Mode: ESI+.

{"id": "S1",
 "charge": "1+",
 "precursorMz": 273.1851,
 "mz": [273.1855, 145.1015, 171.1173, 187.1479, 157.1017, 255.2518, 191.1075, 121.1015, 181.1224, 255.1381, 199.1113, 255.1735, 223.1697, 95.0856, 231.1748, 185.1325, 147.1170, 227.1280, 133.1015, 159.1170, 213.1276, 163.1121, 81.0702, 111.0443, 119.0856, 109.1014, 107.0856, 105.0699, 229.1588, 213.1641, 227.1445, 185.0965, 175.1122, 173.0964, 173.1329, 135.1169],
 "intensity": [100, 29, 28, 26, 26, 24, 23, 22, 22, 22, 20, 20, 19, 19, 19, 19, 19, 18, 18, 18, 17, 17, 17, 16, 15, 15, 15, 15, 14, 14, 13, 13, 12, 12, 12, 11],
 "label": ["precursor", "C11H13+ (C7H12O2 lost)", "C13H15+ (C5H10O2 lost)", "C14H19+ (C4H6O2 lost)", "C12H13+ (C6H12O2 lost)", "", "C12H15O2+ (C6H10 lost)", "C9H13+ (C9H12O2 lost)", "C11H17O2+ (C7H8 lost)", "", "C14H15O+ (C4H10O lost)", "C18H23O+ (H2O lost)", "C14H23O2+ (C4H2 lost)", "C7H11+ (C11H14O2 lost)", "C16H23O+ (C2H2O lost)", "C14H17+ (C4H8O2 lost)", "C11H15+ (C7H10O2 lost)", "", "C10H13+ (C8H12O2 lost)", "C12H15+ (C6H10O2 lost)", "C15H17O+ (C3H8O lost)", "C11H15O+ (C7H10O lost)", "C6H9+ (C12H16O2 lost)", "C6H7O2+ (C12H18 lost)", "C9H11+ (C9H14O2 lost)", "C8H13+ (C10H12O2 lost)", "C8H11+ (C10H14O2 lost)", "C8H9+ (C10H16O2 lost)", "C16H21O+ (C2H4O lost)", "C16H21+ (C2H4O2 lost)", "", "C13H13O+ (C5H12O lost)", "C12H15O+ (C6H10O lost)", "C12H13O+ (C6H12O lost)", "C13H17+ (C5H8O2 lost)", "C10H15+ (C8H10O2 lost)"]}
Call: Ion formula C18H25O2+; adduct and structure open. (p = 1.00). RT 549 s.

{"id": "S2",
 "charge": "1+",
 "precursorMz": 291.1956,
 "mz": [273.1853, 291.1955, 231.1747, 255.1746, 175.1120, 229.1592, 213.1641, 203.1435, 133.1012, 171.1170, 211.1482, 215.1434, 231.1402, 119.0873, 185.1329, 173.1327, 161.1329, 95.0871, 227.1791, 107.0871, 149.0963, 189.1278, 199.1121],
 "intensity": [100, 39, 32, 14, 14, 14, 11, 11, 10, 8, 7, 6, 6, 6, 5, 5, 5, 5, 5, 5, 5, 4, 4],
 "label": ["C18H25O2+ (H2O lost)", "precursor", "C16H23O+ (C2H4O2 lost)", "C18H23O+ (2 H2O lost)", "C12H15O+ (C6H12O2 lost)", "C16H21O+ (C2H6O2 lost)", "C16H21+ (C2H6O3 lost)", "C14H19O+ (C4H8O2 lost)", "C10H13+ (C8H14O3 lost)", "C13H15+ (C5H12O3 lost)", "C16H19+ (C2H8O3 lost)", "C15H19O+ (C3H8O2 lost)", "", "", "C14H17+ (C4H10O3 lost)", "C13H17+ (C5H10O3 lost)", "C12H17+ (C6H10O3 lost)", "", "C17H23+ (CH2O2 + H2O lost)", "", "C10H13O+ (C8H14O2 lost)", "C13H17O+ (C5H10O2 lost)", ""]}
Call: Ion C18H27O3+, likely [M+H]+ of C18H26O3; structure open. (p = 0.97). RT 547 s.

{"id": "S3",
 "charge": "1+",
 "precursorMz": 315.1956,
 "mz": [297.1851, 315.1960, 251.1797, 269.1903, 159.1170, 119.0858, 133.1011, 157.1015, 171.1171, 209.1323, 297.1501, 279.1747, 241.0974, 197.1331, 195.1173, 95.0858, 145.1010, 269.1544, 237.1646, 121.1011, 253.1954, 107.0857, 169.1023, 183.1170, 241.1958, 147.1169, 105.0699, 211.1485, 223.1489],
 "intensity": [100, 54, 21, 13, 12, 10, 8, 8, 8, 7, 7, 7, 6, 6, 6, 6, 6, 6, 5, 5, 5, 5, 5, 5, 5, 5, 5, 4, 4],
 "label": ["C20H25O2+ (H2O lost)", "precursor", "C19H23+ (CH2O2 + H2O lost)", "C19H25O+ (CH2O2 lost)", "C12H15+ (C8H12O3 lost)", "C9H11+ (C11H16O3 lost)", "C10H13+ (C10H14O3 lost)", "C12H13+ (C8H14O3 lost)", "C13H15+ (C7H12O3 lost)", "C16H17+ (C4H10O3 lost)", "", "C20H23O+ (2 H2O lost)", "", "C15H17+ (C5H10O3 lost)", "C15H15+ (C5H12O3 lost)", "C7H11+", "C11H13+ (C9H14O3 lost)", "C18H21O2+ (C2H6O lost)", "C18H21+ (C2H6O3 lost)", "C9H13+ (C11H14O3 lost)", "C19H25+ (CH2O3 lost)", "C8H11+", "", "C14H15+ (C6H12O3 lost)", "C18H25+ (C2H2O3 lost)", "C11H15+ (C9H12O3 lost)", "C8H9+", "C16H19+ (C4H8O3 lost)", "C17H19+ (C3H8O3 lost)"]}
Call: Ion formula C20H27O3+; adduct and structure open. (p = 1.00). RT 550 s.

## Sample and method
Source given for the study: environmental samples
Mass spectrometer: Q Exactive
Method: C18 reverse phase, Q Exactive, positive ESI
Extract: solid phase extraction (PPL), methanol
Material: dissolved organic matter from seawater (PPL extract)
Data set: Lab ETNP 2017 and 2018
Tags: DOM, marine metabolomes
Repository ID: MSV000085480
